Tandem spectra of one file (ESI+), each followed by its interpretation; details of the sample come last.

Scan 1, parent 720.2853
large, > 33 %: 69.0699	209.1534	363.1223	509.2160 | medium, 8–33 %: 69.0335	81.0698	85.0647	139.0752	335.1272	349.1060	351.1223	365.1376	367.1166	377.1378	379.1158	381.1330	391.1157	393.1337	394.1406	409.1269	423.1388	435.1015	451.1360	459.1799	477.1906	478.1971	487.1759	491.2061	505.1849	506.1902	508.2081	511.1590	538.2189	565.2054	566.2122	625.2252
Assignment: Likely formula C35H42O15 ([M+NH4]+, ion C35H46NO15+). Eluted at 6.3 min.
Peak formulas, by exact mass: 625.2252 = C33H37O12+; 566.2122 = C31H34O10+•; 538.2189 = C30H34O9+•; 511.1590 = C27H27O10+; 509.2160 = C29H33O8+; 508.2081 = C29H32O8+•; 491.2061 = C29H31O7+; 478.1971 = C28H30O7+•; 477.1906 = C28H29O7+; 435.1015 = C16H21NO13+•; 409.1269 = C23H21O7+; 394.1406 = C23H22O6+•; 393.1337 = C23H21O6+; 391.1157 = C23H19O6+; 381.1330 = C22H21O6+; 379.1158 = C22H19O6+; 377.1378 = C23H21O5+; 367.1166 = C21H19O6+; 365.1376 = C22H21O5+; 363.1223 = C22H19O5+; 351.1223 = C21H19O5+; 349.1060 = C21H17O5+; 335.1272 = C21H19O4+; 209.1534 = C13H21O2+; 139.0752 = C8H11O2+; 85.0647 = C5H9O+; 81.0698 = C6H9+; 69.0699 = C5H9+; 69.0335 = C4H5O+

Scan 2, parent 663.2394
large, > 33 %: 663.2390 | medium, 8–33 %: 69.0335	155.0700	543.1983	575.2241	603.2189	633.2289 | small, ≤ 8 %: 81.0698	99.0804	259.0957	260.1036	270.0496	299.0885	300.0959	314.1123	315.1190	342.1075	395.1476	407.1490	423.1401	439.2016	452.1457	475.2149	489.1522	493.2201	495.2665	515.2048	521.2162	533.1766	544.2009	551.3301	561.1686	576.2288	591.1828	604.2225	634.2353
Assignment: Likely formula C34H40O12 ([M+Na]+, ion C34H40NaO12+). Eluted at 6.9 min.
Ranked candidates for C34H40O12 [M+Na]+: 31% Cochliodone J, CC(=O)OC1(C)C(=O)C2=C(CC3(CCCC(C)O3)OC2)C(=C2C(=O)C(C)(OC(C)=O)C(=O)C3=C2CC2(CCCC(C)O2)OC3)C1=O; 69% something else
Peak formulas, by exact mass: 663.2390 = precursor; 634.2353 = C33H39NaO11+•; 633.2289 = C33H38NaO11+; 603.2189 = C32H36NaO10+; 575.2241 = C31H36NaO9+; 533.1766 = C28H30NaO9+; 423.1401 = C22H24NaO7+; 407.1490 = C24H23O6+; 342.1075 = C17H19NaO6+•; 315.1190 = C16H20NaO5+; 314.1123 = C16H19NaO5+•; 300.0959 = C15H17NaO5+•; 299.0885 = C15H16NaO5+; 270.0496 = C13H11NaO5+•; 260.1036 = C15H16O4+•; 259.0957 = C15H15O4+; 155.0700 = C8H11O3+; 99.0804 = C6H11O+; 81.0698 = C6H9+; 69.0335 = C4H5O+

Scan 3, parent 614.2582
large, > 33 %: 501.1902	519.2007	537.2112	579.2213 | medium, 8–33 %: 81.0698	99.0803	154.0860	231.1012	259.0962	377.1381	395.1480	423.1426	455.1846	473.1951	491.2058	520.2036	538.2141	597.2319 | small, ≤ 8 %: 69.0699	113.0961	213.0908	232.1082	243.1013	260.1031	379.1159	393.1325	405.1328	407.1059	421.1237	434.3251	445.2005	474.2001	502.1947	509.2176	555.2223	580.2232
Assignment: Likely formula C32H36O11 ([M+NH4]+, ion C32H40NO11+). Eluted at 6.5 min.
Peak formulas, by exact mass: 597.2319 = C32H37O11+; 579.2213 = C32H35O10+; 555.2223 = C30H35O10+; 537.2112 = C30H33O9+; 519.2007 = C30H31O8+; 509.2176 = C29H33O8+; 501.1902 = C30H29O7+; 491.2058 = C29H31O7+; 473.1951 = C29H29O6+; 455.1846 = C29H27O5+; 445.2005 = C28H29O5+; 423.1426 = C24H23O7+; 405.1328 = C24H21O6+; 395.1480 = C23H23O6+; 393.1325 = C23H21O6+; 379.1159 = C22H19O6+; 377.1381 = C23H21O5+; 259.0962 = C15H15O4+; 243.1013 = C15H15O3+; 231.1012 = C14H15O3+; 213.0908 = C14H13O2+; 154.0860 = C8H12NO2+; 113.0961 = C7H13O+; 99.0803 = C6H11O+; 81.0698 = C6H9+; 69.0699 = C5H9+

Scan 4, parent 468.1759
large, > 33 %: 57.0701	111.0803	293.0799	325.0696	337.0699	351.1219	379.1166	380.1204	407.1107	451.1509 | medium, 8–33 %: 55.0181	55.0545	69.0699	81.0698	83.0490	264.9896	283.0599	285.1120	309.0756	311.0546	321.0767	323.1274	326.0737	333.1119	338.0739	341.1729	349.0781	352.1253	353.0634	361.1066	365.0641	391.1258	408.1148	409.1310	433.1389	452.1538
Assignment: The ion is best explained as C24H26N3O7+. Eluted at 6.5 min.
Peak formulas, by exact mass: 451.1509 = C24H23N2O7+; 433.1389 = C24H21N2O6+; 379.1166 = C22H19O6+; 365.0641 = C20H13O7+; 361.1066 = C22H17O5+; 353.0634 = C17H11N3O6+•; 351.1219 = C21H19O5+; 337.0699 = C19H13O6+; 333.1119 = C21H17O4+; 325.0696 = C18H13O6+; 323.1274 = C20H19O4+; 321.0767 = C19H13O5+; 311.0546 = C17H11O6+; 309.0756 = C18H13O5+; 293.0799 = C18H13O4+; 285.1120 = C17H17O4+; 283.0599 = C16H11O5+; 111.0803 = C7H11O+; 83.0490 = C5H7O+; 81.0698 = C6H9+; 69.0699 = C5H9+; 57.0701 = C4H9+; 55.0545 = C4H7+; 55.0181 = C3H3O+

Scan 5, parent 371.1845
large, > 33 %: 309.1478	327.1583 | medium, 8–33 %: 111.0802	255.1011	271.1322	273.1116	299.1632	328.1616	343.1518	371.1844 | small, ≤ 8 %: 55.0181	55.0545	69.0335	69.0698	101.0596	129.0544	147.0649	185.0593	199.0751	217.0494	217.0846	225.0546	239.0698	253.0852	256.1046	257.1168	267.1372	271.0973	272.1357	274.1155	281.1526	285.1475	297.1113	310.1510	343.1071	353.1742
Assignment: The ion is C22H27O5+. Eluted at 6.5 min.
Peak formulas, by exact mass: 371.1844 = precursor; 327.1583 = C20H23O4+; 309.1478 = C20H21O3+; 299.1632 = C19H23O3+; 285.1475 = C18H21O3+; 273.1116 = C16H17O4+; 271.1322 = C17H19O3+; 257.1168 = C16H17O3+; 255.1011 = C16H15O3+; 217.0494 = C12H9O4+; 147.0649 = C6H11O4+; 129.0544 = C6H9O3+; 111.0802 = C7H11O+; 55.0181 = C3H3O+

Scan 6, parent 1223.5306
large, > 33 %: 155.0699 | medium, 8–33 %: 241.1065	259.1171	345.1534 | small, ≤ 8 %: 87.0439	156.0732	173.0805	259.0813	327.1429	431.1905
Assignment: The ion is C56H87O29+. Another ion of the same compound would help confirm this. Eluted at 6.9 min.
Peak formulas, by exact mass: 431.1905 = C20H31O10+; 345.1534 = C16H25O8+; 327.1429 = C16H23O7+; 259.1171 = C12H19O6+; 241.1065 = C12H17O5+; 173.0805 = C8H13O4+; 155.0699 = C8H11O3+; 87.0439 = C4H7O2+

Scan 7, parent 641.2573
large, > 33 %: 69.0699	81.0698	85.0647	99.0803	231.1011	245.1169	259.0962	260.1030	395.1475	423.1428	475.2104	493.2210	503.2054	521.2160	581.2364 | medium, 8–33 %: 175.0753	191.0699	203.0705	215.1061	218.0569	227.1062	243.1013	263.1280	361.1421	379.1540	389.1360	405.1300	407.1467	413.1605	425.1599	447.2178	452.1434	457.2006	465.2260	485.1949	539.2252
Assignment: Likely formula C34H40O12 ([M+H]+, ion C34H41O12+). Eluted at 6.9 min.
Ranked candidates for C34H40O12 [M+H]+: 16% Cochliodone J, CC(=O)OC1(C)C(=O)C2=C(CC3(CCCC(C)O3)OC2)C(=C2C(=O)C(C)(OC(C)=O)C(=O)C3=C2CC2(CCCC(C)O2)OC3)C1=O; 84% something else
Peak formulas, by exact mass: 581.2364 = C32H37O10+; 539.2252 = C30H35O9+; 521.2160 = C30H33O8+; 503.2054 = C30H31O7+; 493.2210 = C29H33O7+; 475.2104 = C29H31O6+; 465.2260 = C28H33O6+; 457.2006 = C29H29O5+; 447.2178 = C28H31O5+; 425.1599 = C24H25O7+; 423.1428 = C24H23O7+; 413.1605 = C23H25O7+; 407.1467 = C24H23O6+; 395.1475 = C23H23O6+; 379.1540 = C23H23O5+; 361.1421 = C23H21O4+; 263.1280 = C15H19O4+; 260.1030 = C15H16O4+•; 259.0962 = C15H15O4+; 245.1169 = C15H17O3+; 243.1013 = C15H15O3+; 231.1011 = C14H15O3+; 227.1062 = C15H15O2+; 218.0569 = C12H10O4+•; 215.1061 = C14H15O2+; 203.0705 = C12H11O3+; 191.0699 = C11H11O3+; 175.0753 = C11H11O2+; 99.0803 = C6H11O+; 85.0647 = C5H9O+; 81.0698 = C6H9+; 69.0699 = C5H9+

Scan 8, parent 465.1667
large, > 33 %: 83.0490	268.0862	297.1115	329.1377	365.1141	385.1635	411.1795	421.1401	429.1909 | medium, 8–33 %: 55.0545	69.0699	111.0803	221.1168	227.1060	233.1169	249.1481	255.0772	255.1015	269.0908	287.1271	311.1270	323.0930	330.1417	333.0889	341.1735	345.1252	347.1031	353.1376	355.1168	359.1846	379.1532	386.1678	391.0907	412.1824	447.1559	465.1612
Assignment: Likely formula C24H29ClO7 ([M+H]+, ion C24H30ClO7+). Eluted at 6.4 min.
Peak formulas, by exact mass: 447.1559 = C24H28ClO6+; 429.1909 = C24H29O7+; 421.1401 = C22H26ClO6+; 411.1795 = C24H27O6+; 385.1635 = C22H25O6+; 379.1532 = C23H23O5+; 365.1141 = C19H22ClO5+; 359.1846 = C21H27O5+; 353.1376 = C21H21O5+; 347.1031 = C19H20ClO4+; 345.1252 = C20H22ClO3+; 341.1735 = C21H25O4+; 333.0889 = C18H18ClO4+; 329.1377 = C19H21O5+; 311.1270 = C19H19O4+; 297.1115 = C18H17O4+; 287.1271 = C17H19O4+; 268.0862 = C14H17ClO3+•; 255.1015 = C16H15O3+; 255.0772 = C13H16ClO3+; 249.1481 = C15H21O3+; 233.1169 = C14H17O3+; 227.1060 = C15H15O2+; 221.1168 = C13H17O3+; 111.0803 = C7H11O+; 83.0490 = C5H7O+; 69.0699 = C5H9+; 55.0545 = C4H7+

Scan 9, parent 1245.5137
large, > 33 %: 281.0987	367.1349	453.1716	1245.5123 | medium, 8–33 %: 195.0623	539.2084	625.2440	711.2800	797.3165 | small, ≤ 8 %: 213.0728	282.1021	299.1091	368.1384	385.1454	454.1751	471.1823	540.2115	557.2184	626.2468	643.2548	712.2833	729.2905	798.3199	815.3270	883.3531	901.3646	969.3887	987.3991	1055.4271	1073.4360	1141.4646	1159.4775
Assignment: Likely formula C56H86O29 ([M+Na]+, ion C56H86NaO29+). Eluted at 6.9 min.
Ranked candidates for C56H86O29 [M+Na]+: 22% CC(O)CC(=O)OC(C)CC(=O)OC(C)CC(=O)OC(C)CC(=O)OC(C)CC(=O)OC(C)CC(=O)OC(C)CC(=O)OC(C)CC(=O)OC(C)CC(=O)OC(C)CC(=O)OC(C)CC(=O)OC(C)CC(=O)OC(C)CC(=O)OC(C)CC(=O)O (in silico); 78% something else
Peak formulas, by exact mass: 1245.5123 = precursor; 969.3887 = C44H66NaO22+; 901.3646 = C40H62NaO21+; 883.3531 = C40H60NaO20+; 815.3270 = C36H56NaO19+; 797.3165 = C36H54NaO18+; 729.2905 = C32H50NaO17+; 471.1823 = C20H32NaO11+; 453.1716 = C20H30NaO10+; 385.1454 = C16H26NaO9+; 367.1349 = C16H24NaO8+; 299.1091 = C12H20NaO7+; 281.0987 = C12H18NaO6+; 213.0728 = C8H14NaO5+; 195.0623 = C8H12NaO4+

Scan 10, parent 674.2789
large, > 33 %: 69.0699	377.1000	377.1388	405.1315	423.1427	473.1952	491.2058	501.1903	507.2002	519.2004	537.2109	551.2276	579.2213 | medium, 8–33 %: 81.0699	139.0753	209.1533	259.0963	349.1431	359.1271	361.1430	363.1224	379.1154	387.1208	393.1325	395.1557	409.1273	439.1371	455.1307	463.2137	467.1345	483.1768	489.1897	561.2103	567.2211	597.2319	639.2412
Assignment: Likely formula C34H40O13 ([M+NH4]+, ion C34H44NO13+). Eluted at 6.3 min.
Peak formulas, by exact mass: 639.2412 = C34H39O12+; 597.2319 = C32H37O11+; 579.2213 = C32H35O10+; 567.2211 = C31H35O10+; 561.2103 = C32H33O9+; 551.2276 = C31H35O9+; 537.2109 = C30H33O9+; 507.2002 = C29H31O8+; 491.2058 = C29H31O7+; 467.1345 = C25H23O9+; 463.2137 = C31H29NO3+•; 439.1371 = C24H23O8+; 423.1427 = C24H23O7+; 409.1273 = C23H21O7+; 405.1315 = C24H21O6+; 395.1557 = C16H27O11+; 393.1325 = C23H21O6+; 379.1154 = C22H19O6+; 377.1388 = C23H21O5+; 377.1000 = C22H17O6+; 363.1224 = C22H19O5+; 361.1430 = C23H21O4+; 359.1271 = C23H19O4+; 349.1431 = C22H21O4+; 259.0963 = C15H15O4+; 209.1533 = C13H21O2+; 139.0753 = C8H11O2+; 81.0699 = C6H9+; 69.0699 = C5H9+

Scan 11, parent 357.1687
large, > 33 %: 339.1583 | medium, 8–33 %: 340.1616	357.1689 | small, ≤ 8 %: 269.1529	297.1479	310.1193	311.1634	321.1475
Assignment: The ion is C21H25O5+. Eluted at 6.3 min.
Peak formulas, by exact mass: 357.1689 = precursor; 339.1583 = C21H23O4+

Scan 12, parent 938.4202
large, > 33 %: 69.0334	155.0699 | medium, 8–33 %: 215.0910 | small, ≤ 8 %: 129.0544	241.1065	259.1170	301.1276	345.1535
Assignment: Likely formula C42H64O22 ([M+NH4]+, ion C42H68NO22+). Eluted at 6.6 min.
Ranked candidates for C42H64O22 [M+NH4]+: 22% CC(=O)OC(C)CC(=O)OC(C)CC(=O)OC(C)CC(=O)OC(C)CC(=O)OC(C)CC(=O)OC(C)CC(=O)OC(C)CC(=O)OC(C)CC(=O)OC(C)CC(=O)OC(C)CC(=O)O (in silico); 78% something else
Peak formulas, by exact mass: 301.1276 = C14H21O7+; 241.1065 = C12H17O5+; 215.0910 = C10H15O5+; 155.0699 = C8H11O3+; 69.0334 = C4H5O+

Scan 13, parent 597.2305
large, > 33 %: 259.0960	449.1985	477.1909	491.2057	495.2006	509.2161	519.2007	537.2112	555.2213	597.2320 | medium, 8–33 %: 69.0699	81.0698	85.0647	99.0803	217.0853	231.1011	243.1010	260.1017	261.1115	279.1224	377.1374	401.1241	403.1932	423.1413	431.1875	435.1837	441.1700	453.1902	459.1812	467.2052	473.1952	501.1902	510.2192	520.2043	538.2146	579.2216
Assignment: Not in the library, but it fragments like a known compound (CC(=O)OC1(C)C(=O)C2=COC3(C=C2C(=C2C(=O)C(C)(OC(C)=O)C(=O)C4=COC5(CCCC(C)O5)CC42)C1=O)CCCC(C)O3) offset by -42.0106 = -C2H2O. Ion C32H37O11+, neutral C32H36O11. The scaffold is a hypothesis. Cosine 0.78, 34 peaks. Eluted at 6.5 min.
Peak formulas, by exact mass: 597.2320 = precursor; 579.2216 = C32H35O10+; 555.2213 = C30H35O10+; 537.2112 = C30H33O9+; 519.2007 = C30H31O8+; 509.2161 = C29H33O8+; 501.1902 = C30H29O7+; 495.2006 = C28H31O8+; 491.2057 = C29H31O7+; 477.1909 = C28H29O7+; 473.1952 = C29H29O6+; 467.2052 = C27H31O7+; 459.1812 = C28H27O6+; 453.1902 = C26H29O7+; 377.1374 = C23H21O5+; 261.1115 = C15H17O4+; 259.0960 = C15H15O4+; 243.1010 = C15H15O3+; 231.1011 = C14H15O3+; 217.0853 = C13H13O3+; 99.0803 = C6H11O+; 85.0647 = C5H9O+; 81.0698 = C6H9+; 69.0699 = C5H9+

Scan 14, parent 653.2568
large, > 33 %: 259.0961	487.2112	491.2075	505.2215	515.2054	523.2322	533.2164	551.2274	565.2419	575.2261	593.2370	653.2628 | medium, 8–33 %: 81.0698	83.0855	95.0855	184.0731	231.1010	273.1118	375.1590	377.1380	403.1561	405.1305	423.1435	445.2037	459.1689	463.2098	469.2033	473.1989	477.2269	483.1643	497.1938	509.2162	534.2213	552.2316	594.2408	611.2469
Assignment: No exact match. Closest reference: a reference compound, CC(=O)OC1(C)C(=O)C2=COC3(C=C2C(=C2C(=O)C(C)(OC(C)=O)C(=O)C4=COC5(CCCC(C)O5)CC42)C1=O)CCCC(C)O3 ([M+H]+ 639.2436), shifted by +14.0157 (+CH2). So [M+H]+ of C35H40O12. The scaffold is a hypothesis. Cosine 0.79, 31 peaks. Eluted at 6.7 min.
Peak formulas, by exact mass: 653.2628 = precursor; 611.2469 = C33H39O11+; 593.2370 = C33H37O10+; 575.2261 = C33H35O9+; 565.2419 = C32H37O9+; 551.2274 = C31H35O9+; 533.2164 = C31H33O8+; 523.2322 = C30H35O8+; 515.2054 = C31H31O7+; 509.2162 = C29H33O8+; 505.2215 = C30H33O7+; 491.2075 = C29H31O7+; 487.2112 = C30H31O6+; 477.2269 = C29H33O6+; 463.2098 = C28H31O6+; 423.1435 = C24H23O7+; 377.1380 = C23H21O5+; 375.1590 = C24H23O4+; 273.1118 = C16H17O4+; 259.0961 = C15H15O4+; 231.1010 = C14H15O3+; 95.0855 = C7H11+; 83.0855 = C6H11+; 81.0698 = C6H9+

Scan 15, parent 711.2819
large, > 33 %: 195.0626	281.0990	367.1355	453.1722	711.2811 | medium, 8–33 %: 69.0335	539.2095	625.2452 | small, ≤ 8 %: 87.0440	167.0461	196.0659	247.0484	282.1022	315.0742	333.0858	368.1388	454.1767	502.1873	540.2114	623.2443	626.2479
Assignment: The ion is C32H48NaO16+. Eluted at 6.3 min.
Peak formulas, by exact mass: 711.2811 = precursor; 625.2452 = C28H42NaO14+; 453.1722 = C20H30NaO10+; 367.1355 = C16H24NaO8+; 281.0990 = C12H18NaO6+; 195.0626 = C8H12NaO4+; 69.0335 = C4H5O+

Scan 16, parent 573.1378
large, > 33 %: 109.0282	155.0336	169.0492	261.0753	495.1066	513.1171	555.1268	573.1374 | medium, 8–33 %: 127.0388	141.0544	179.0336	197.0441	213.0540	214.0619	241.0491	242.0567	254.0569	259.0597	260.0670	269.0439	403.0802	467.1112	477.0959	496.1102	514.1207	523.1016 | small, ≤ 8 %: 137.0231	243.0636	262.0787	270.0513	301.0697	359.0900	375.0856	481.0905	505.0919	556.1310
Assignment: The ion is C31H25O11+. Eluted at 6.8 min.
Peak formulas, by exact mass: 573.1374 = precursor; 555.1268 = C31H23O10+; 523.1016 = C30H19O9+; 513.1171 = C29H21O9+; 505.0919 = C30H17O8+; 495.1066 = C29H19O8+; 481.0905 = C28H17O8+; 477.0959 = C29H17O7+; 467.1112 = C28H19O7+; 403.0802 = C23H15O7+; 375.0856 = C22H15O6+; 359.0900 = C22H15O5+; 301.0697 = C16H13O6+; 269.0439 = C15H9O5+; 261.0753 = C14H13O5+; 260.0670 = C14H12O5+•; 259.0597 = C14H11O5+; 254.0569 = C15H10O4+•; 242.0567 = C14H10O4+•; 241.0491 = C14H9O4+; 214.0619 = C13H10O3+•; 213.0540 = C13H9O3+; 197.0441 = C9H9O5+; 179.0336 = C9H7O4+; 169.0492 = C8H9O4+; 155.0336 = C7H7O4+; 141.0544 = C7H9O3+; 137.0231 = C7H5O3+; 127.0388 = C6H7O3+; 109.0282 = C6H5O2+

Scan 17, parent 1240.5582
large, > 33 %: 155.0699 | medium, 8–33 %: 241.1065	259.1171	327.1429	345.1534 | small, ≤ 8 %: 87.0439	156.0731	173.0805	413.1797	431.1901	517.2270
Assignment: Likely formula C56H86O29 ([M+NH4]+, ion C56H90NO29+). Eluted at 6.9 min.
Ranked candidates for C56H86O29 [M+NH4]+: 21% CC(O)CC(=O)OC(C)CC(=O)OC(C)CC(=O)OC(C)CC(=O)OC(C)CC(=O)OC(C)CC(=O)OC(C)CC(=O)OC(C)CC(=O)OC(C)CC(=O)OC(C)CC(=O)OC(C)CC(=O)OC(C)CC(=O)OC(C)CC(=O)OC(C)CC(=O)O (in silico); 79% something else
Peak formulas, by exact mass: 431.1901 = C20H31O10+; 345.1534 = C16H25O8+; 327.1429 = C16H23O7+; 259.1171 = C12H19O6+; 241.1065 = C12H17O5+; 173.0805 = C8H13O4+; 155.0699 = C8H11O3+; 87.0439 = C4H7O2+

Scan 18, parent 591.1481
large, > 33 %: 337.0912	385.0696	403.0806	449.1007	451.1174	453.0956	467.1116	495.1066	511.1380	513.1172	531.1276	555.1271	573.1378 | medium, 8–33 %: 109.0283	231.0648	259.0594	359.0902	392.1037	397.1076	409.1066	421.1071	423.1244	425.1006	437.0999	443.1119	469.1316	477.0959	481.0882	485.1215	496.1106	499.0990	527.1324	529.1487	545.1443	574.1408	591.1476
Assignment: Likely formula C31H26O12 ([M+H]+, ion C31H27O12+). Eluted at 6.3 min.
Peak formulas, by exact mass: 591.1476 = precursor; 573.1378 = C31H25O11+; 555.1271 = C31H23O10+; 545.1443 = C30H25O10+; 531.1276 = C29H23O10+; 529.1487 = C30H25O9+; 527.1324 = C30H23O9+; 513.1172 = C29H21O9+; 511.1380 = C30H23O8+; 495.1066 = C29H19O8+; 485.1215 = C28H21O8+; 477.0959 = C29H17O7+; 467.1116 = C28H19O7+; 453.0956 = C27H17O7+; 451.1174 = C28H19O6+; 449.1007 = C28H17O6+; 443.1119 = C26H19O7+; 437.0999 = C27H17O6+; 425.1006 = C26H17O6+; 421.1071 = C27H17O5+; 409.1066 = C26H17O5+; 403.0806 = C23H15O7+; 397.1076 = C25H17O5+; 392.1037 = C26H16O4+•; 385.0696 = C23H13O6+; 359.0902 = C22H15O5+; 337.0912 = C16H17O8+; 259.0594 = C14H11O5+; 231.0648 = C13H11O4+; 109.0283 = C6H5O2+

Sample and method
Species: Alternaria
MS platform: Q Exactive
Run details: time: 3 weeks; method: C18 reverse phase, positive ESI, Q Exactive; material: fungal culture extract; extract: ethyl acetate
Title: Chemical and Genetic Fungal Diversity
Keywords: LCMS, ALTERNARIA
